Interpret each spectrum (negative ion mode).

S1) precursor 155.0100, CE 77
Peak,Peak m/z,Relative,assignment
1,41.9986,27,CNO-
2,42.9342,8,
3,51.9715,11,
4,111.0203,100,C4H3N2O2- (CO2 lost)
5,127.0555,8,
ID: Likely formula C5H4N2O4 ([M-H]-, ion C5H3N2O4-). Eluted at 5.7 min.
Ranked candidates for C5H4N2O4 [M-H]-: Orotic acid, O=C(O)c1cc(O)nc(O)n1: 36%; 1H-pyrazole-3,5-dicarboxylic acid, O=C(O)c1cc(C(=O)O)[nH]n1: 4%; something else: 60%

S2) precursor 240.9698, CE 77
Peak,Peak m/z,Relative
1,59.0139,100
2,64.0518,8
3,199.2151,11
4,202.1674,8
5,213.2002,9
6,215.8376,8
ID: Not annotated. Eluted at 5.7 min.

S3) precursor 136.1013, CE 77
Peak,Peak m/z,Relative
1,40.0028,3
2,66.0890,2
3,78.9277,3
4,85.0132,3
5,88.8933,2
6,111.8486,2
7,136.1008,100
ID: Unknown. Eluted at 5.7 min.

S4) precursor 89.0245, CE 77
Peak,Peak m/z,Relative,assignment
1,43.0190,32,C2H3O- (CH2O2 lost)
2,47.9144,10,
3,72.9471,11,
4,87.0950,10,
5,89.0246,100,precursor
ID: The ion is C3H5O3-. Eluted at 5.7 min.

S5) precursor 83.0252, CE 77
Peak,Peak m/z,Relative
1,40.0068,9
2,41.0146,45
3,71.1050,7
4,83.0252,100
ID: The ion is C3H3N2O-. Eluted at 5.8 min.
Ranked candidates for C3H4N2O [M-H]-: 1,3-Dihydroimidazol-2-one, O=c1[nH]cc[nH]1: 28%; Cyanoacetamide, N#CCC(N)=O: 3%; something else: 69%

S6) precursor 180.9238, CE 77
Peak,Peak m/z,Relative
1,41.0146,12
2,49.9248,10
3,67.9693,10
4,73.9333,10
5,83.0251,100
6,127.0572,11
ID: Unknown. Eluted at 5.8 min.

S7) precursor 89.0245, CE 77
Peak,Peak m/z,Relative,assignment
1,41.0034,6,C2HO- (CH4O2 lost)
2,41.9857,4,
3,43.0190,27,C2H3O- (CH2O2 lost)
4,89.0245,100,precursor
ID: The ion is C3H5O3-. Eluted at 5.9 min.

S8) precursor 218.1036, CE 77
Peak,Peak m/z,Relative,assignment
1,59.0140,80,C2H3O2-
2,60.0171,19,
3,71.0141,29,C3H3O2-
4,71.0503,27,C4H7O-
5,88.0406,99,C3H6NO2-
6,146.0826,100,C6H12NO3- (C3H4O2 lost)
7,175.9972,24,
8,183.9541,19,
ID: Tentative: pantothenic acid (C9H17NO5, [M-H]-), CC(C)(CO)C(O)C(=O)NCCC(=O)O, or a close isomer. Class: Organic oxygen compounds > Organooxygen compounds. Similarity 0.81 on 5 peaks. Eluted at 5.9 min.

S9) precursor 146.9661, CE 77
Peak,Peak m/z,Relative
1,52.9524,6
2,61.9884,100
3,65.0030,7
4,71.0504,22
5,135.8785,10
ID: Not annotated. Eluted at 5.9 min.

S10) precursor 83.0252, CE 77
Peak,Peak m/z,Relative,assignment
1,40.0068,9,
2,41.0145,49,
3,68.0015,7,C2N2O-•
4,83.0252,100,precursor
ID: Likely formula C3H4N2O ([M-H]-, ion C3H3N2O-). Eluted at 6.0 min.
Ranked candidates for C3H4N2O [M-H]-: N-cyanoacetamide, CC(=O)NC#N: 43%; something else: 57%

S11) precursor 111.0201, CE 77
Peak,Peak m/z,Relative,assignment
1,41.9986,100,CNO- (C3H3NO lost)
2,72.9615,9,
3,82.8664,8,
4,111.0201,49,precursor
ID: The ion is C4H3N2O2-. Eluted at 6.0 min.

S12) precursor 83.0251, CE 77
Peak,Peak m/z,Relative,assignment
1,40.0068,10,
2,41.0146,38,
3,41.9986,7,CNO- (C2H3N lost)
4,83.0252,100,precursor
ID: Likely formula C3H4N2O ([M-H]-, ion C3H3N2O-). Eluted at 6.0 min.
Ranked candidates for C3H4N2O [M-H]-: N-cyanoacetamide, CC(=O)NC#N: 20%; something else: 80%

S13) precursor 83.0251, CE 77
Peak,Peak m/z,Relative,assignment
1,40.0067,10,
2,41.0146,42,
3,68.0018,13,C2N2O-•
4,83.0252,100,precursor
ID: Likely formula C3H4N2O ([M-H]-, ion C3H3N2O-). Eluted at 6.1 min.
Ranked candidates for C3H4N2O [M-H]-: N-cyanoacetamide, CC(=O)NC#N: 43%; something else: 57%

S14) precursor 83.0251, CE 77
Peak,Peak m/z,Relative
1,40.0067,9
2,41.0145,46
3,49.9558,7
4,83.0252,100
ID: The ion is C3H3N2O-. Eluted at 6.2 min.
Ranked candidates for C3H4N2O [M-H]-: 1,3-Dihydroimidazol-2-one, O=c1[nH]cc[nH]1: 28%; Cyanoacetamide, N#CCC(N)=O: 5%; 4H-1,3-oxazol-5-imine, N=C1CN=CO1: 4%; something else: 63%

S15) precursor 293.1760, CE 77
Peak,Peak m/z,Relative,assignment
1,79.0203,8,
2,95.0972,6,
3,97.1177,6,
4,112.9296,6,
5,192.1166,15,C12H16O2-•
6,220.1468,58,C14H20O2-•
7,221.1549,100,C14H21O2- (C3H4O2 lost)
8,236.1052,62,C13H16O4-•
ID: Formula only (level 4): ion C17H25O4-; adduct uncertain. Eluted at 6.2 min.

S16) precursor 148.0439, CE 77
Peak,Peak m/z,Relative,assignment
1,46.9962,100,CH3S-
2,61.9884,3,
3,148.0439,5,precursor
ID: Methionine, CSCCC(N)C(=O)O; C5H11NO2S, [M-H]-. No standard was run. Class: Carboxylic acids and derivatives. Eluted at 6.2 min.
Ranked candidates for C5H11NO2S [M-H]-: Methionine, CSCCC(N)C(=O)O: 90%; something else: 10%

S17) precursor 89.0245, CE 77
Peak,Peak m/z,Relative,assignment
1,41.0032,9,C2HO- (CH4O2 lost)
2,43.0189,40,C2H3O- (CH2O2 lost)
3,55.0285,9,
4,89.0245,100,precursor
ID: The ion is C3H5O3-. Eluted at 6.2 min.

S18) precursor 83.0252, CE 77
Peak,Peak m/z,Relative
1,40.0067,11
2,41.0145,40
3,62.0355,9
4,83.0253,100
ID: The ion is C3H3N2O-. Eluted at 6.3 min.
Ranked candidates for C3H4N2O [M-H]-: 1,3-Dihydroimidazol-2-one, O=c1[nH]cc[nH]1: 28%; Cyanoacetamide, N#CCC(N)=O: 5%; 4H-1,3-oxazol-5-imine, N=C1CN=CO1: 4%; something else: 63%

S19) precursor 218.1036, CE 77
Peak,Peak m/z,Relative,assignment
1,59.0138,6,C2H3O2- acetate or sugar cross-ring ion
2,71.0140,14,C3H3O2-
3,71.0503,17,C4H7O- (*C(C)(C)CO)
4,88.0405,100,C3H6NO2-
5,99.0454,5,C5H7O2-
6,116.0720,3,C5H10NO2-
7,146.0825,72,C6H12NO3- (*NC(=O)C(O)C(C)(C)CO)
8,218.1035,21,precursor
ID: Level 2: pantothenic acid | C9H17NO5 | [M-H]- | CC(C)(CO)C(O)C(=O)NCCC(=O)O A positional isomer or stereoisomer could give the same spectrum. Belongs to Organooxygen compounds. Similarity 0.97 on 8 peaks. Eluted at 6.3 min.

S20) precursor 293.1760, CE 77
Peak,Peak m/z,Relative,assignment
1,56.0167,5,
2,71.0139,5,C3H3O2-
3,123.9644,5,
4,159.8961,5,
5,193.1616,7,
6,220.1471,58,C14H20O2-•
7,221.1549,100,C14H21O2- (C3H4O2 lost)
8,236.1055,57,C13H16O4-•
ID: Formula only (level 4): ion C17H25O4-; adduct uncertain. Eluted at 6.3 min.

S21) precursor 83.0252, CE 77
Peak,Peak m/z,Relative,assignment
1,40.0067,8,
2,41.0146,38,
3,68.0018,7,C2N2O-•
4,83.0253,100,precursor
ID: Likely formula C3H4N2O ([M-H]-, ion C3H3N2O-). Eluted at 6.3 min.
Ranked candidates for C3H4N2O [M-H]-: N-cyanoacetamide, CC(=O)NC#N: 43%; something else: 57%

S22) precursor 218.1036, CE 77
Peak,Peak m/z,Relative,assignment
1,59.0139,14,C2H3O2- acetate or sugar cross-ring ion
2,60.0175,12,
3,71.0140,13,C3H3O2-
4,71.0505,26,C4H7O- (*C(C)(C)CO)
5,88.0405,100,C3H6NO2-
6,99.0451,6,C5H7O2-
7,146.0826,81,C6H12NO3- (*NC(=O)C(O)C(C)(C)CO)
8,218.1031,17,precursor
ID: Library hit: pantothenic acid; C9H17NO5; [M-H]-; CC(C)(CO)C(O)C(=O)NCCC(=O)O. Stereochemistry is not determined. Class: Organic oxygen compounds > Organooxygen compounds. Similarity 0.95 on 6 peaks. Eluted at 6.4 min.

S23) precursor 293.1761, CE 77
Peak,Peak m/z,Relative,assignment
1,95.0670,7,
2,192.1161,9,
3,220.1468,54,C14H20O2-•
4,221.1547,100,C14H21O2- (C3H4O2 lost)
5,236.1056,62,C13H16O4-•
ID: Formula only (level 4): ion C17H25O4-; adduct uncertain. Eluted at 6.4 min.

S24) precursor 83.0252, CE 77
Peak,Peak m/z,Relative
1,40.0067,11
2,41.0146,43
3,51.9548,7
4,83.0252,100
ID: The ion is C3H3N2O-. Eluted at 6.4 min.
Ranked candidates for C3H4N2O [M-H]-: 1,3-Dihydroimidazol-2-one, O=c1[nH]cc[nH]1: 28%; Cyanoacetamide, N#CCC(N)=O: 5%; 4H-1,3-oxazol-5-imine, N=C1CN=CO1: 4%; something else: 63%

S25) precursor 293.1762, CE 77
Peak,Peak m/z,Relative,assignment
1,53.9178,7,
2,74.0112,7,
3,87.1164,9,
4,179.0047,9,
5,220.1476,51,C14H20O2-•
6,221.1554,100,C14H21O2- (C3H4O2 lost)
7,236.1057,64,C13H16O4-•
8,293.1776,9,precursor
ID: Precursor ion composition C17H25O4-; no structure assigned. Eluted at 6.4 min.

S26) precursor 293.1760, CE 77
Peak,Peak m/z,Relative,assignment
1,192.1160,13,C12H16O2-•
2,220.1473,56,C14H20O2-•
3,221.1549,100,C14H21O2- (C3H4O2 lost)
4,236.1055,69,C13H16O4-•
ID: Likely formula C17H26O4 ([M-H]-, ion C17H25O4-). Eluted at 6.6 min.
Ranked candidates for C17H26O4 [M-H]-: CC(C)(C)C1=CC(O)(CCC(=O)O)C=C(C(C)(C)C)C1=O: 36%; CCOC(=O)C1=CC(O)(C(C)(C)C)C(=O)C(C(C)(C)C)=C1: 4%; (3,5-ditert-butyl-4-hydroxyphenyl) 3-hydroxypropanoate, CC(C)(C)c1cc(OC(=O)CCO)cc(C(C)(C)C)c1O: 4%; something else: 56%

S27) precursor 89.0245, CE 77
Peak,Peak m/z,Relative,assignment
1,41.0034,10,C2HO- (CH4O2 lost)
2,43.0190,41,C2H3O- (CH2O2 lost)
3,48.9592,7,
4,89.0245,100,precursor
ID: The ion is C3H5O3-. Eluted at 6.6 min.

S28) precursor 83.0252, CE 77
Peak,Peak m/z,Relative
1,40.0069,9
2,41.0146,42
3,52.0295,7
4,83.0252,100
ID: The ion is C3H3N2O-. Eluted at 6.6 min.
Ranked candidates for C3H4N2O [M-H]-: 1,3-Dihydroimidazol-2-one, O=c1[nH]cc[nH]1: 28%; Cyanoacetamide, N#CCC(N)=O: 4%; 4H-1,3-oxazol-5-imine, N=C1CN=CO1: 3%; something else: 65%

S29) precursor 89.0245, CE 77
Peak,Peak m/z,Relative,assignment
1,41.0034,7,C2HO- (CH4O2 lost)
2,43.0190,43,C2H3O- (CH2O2 lost)
3,66.9705,7,
4,89.0245,100,precursor
ID: The ion is C3H5O3-. Eluted at 6.7 min.

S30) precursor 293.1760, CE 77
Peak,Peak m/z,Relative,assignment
1,71.0144,9,C3H3O2-
2,79.0512,7,
3,160.9278,7,
4,173.1726,7,
5,220.1467,49,C14H20O2-•
6,221.1549,100,C14H21O2- (C3H4O2 lost)
7,236.1053,66,C13H16O4-•
ID: The ion is C17H25O4-. Eluted at 6.7 min.

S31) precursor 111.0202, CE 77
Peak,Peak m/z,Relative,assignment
1,41.9986,100,CNO- (C3H3NO lost)
2,46.9548,13,
3,92.9041,10,
4,111.0205,57,precursor
ID: The ion is C4H3N2O2-. Eluted at 6.7 min.

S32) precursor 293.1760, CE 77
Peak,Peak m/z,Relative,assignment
1,71.0139,8,C3H3O2-
2,220.1472,51,C14H20O2-•
3,221.1549,100,C14H21O2- (C3H4O2 lost)
4,236.1057,67,C13H16O4-•
ID: Likely formula C17H26O4 ([M-H]-, ion C17H25O4-). Eluted at 6.8 min.
Ranked candidates for C17H26O4 [M-H]-: CC(C)(C)C1=CC(O)(CCC(=O)O)C=C(C(C)(C)C)C1=O: 37%; CCOC(=O)C1=CC(O)(C(C)(C)C)C(=O)C(C(C)(C)C)=C1: 4%; (3,5-ditert-butyl-4-hydroxyphenyl) 3-hydroxypropanoate, CC(C)(C)c1cc(OC(=O)CCO)cc(C(C)(C)C)c1O: 4%; something else: 55%

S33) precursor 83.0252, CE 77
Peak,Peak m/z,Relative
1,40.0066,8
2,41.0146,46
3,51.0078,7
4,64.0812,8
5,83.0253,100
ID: The ion is C3H3N2O-. Eluted at 6.8 min.
Ranked candidates for C3H4N2O [M-H]-: 1,3-Dihydroimidazol-2-one, O=c1[nH]cc[nH]1: 28%; Cyanoacetamide, N#CCC(N)=O: 6%; something else: 66%

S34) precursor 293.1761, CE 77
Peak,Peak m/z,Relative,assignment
1,76.9632,5,
2,192.1163,7,
3,220.1471,67,C14H20O2-•
4,221.1550,100,C14H21O2- (C3H4O2 lost)
5,236.1056,54,C13H16O4-•
6,247.9487,5,
7,286.8843,6,
ID: Formula only (level 4): ion C17H25O4-; adduct uncertain. Eluted at 6.9 min.

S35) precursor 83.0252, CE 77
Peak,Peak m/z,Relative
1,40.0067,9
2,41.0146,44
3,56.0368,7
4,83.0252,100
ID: Likely formula C3H4N2O ([M-H]-, ion C3H3N2O-). Eluted at 6.9 min.
Ranked candidates for C3H4N2O [M-H]-: N-cyanoacetamide, CC(=O)NC#N: 20%; something else: 80%

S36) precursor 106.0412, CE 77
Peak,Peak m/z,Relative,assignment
1,41.0146,95,
2,56.9575,13,
3,59.9968,18,
4,65.0146,20,C3HN2- (C2H3N lost)
5,106.0412,100,precursor
ID: Likely formula C5H5N3 ([M-H]-, ion C5H4N3-). Eluted at 7.0 min.

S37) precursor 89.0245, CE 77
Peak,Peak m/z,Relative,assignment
1,43.0191,39,C2H3O- (CH2O2 lost)
2,53.0118,9,
3,79.9798,9,
4,89.0244,100,precursor
ID: The ion is C3H5O3-. Eluted at 7.0 min.

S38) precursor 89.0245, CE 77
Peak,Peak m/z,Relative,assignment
1,41.0035,10,C2HO- (CH4O2 lost)
2,43.0190,52,C2H3O- (CH2O2 lost)
3,63.9026,7,
4,89.0246,100,precursor
ID: The ion is C3H5O3-. Eluted at 7.0 min.

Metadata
Sample origin: Escherichia coli
Instrument: Thermo Orbitrap Exploris 240
Preparation in this study: Cells quenched, chloroform/methanol/water extraction with freeze-thaw, methanol precipitation, HILIC (Z-HILIC) Vanquish UHPLC on Orbitrap Exploris 240, positive and negative ESI, data-dependent MS/MS.
Run details: material: bacterial cell pellet; dose: 4x MIC; strain: clinical isolate; time: 0 h
Project: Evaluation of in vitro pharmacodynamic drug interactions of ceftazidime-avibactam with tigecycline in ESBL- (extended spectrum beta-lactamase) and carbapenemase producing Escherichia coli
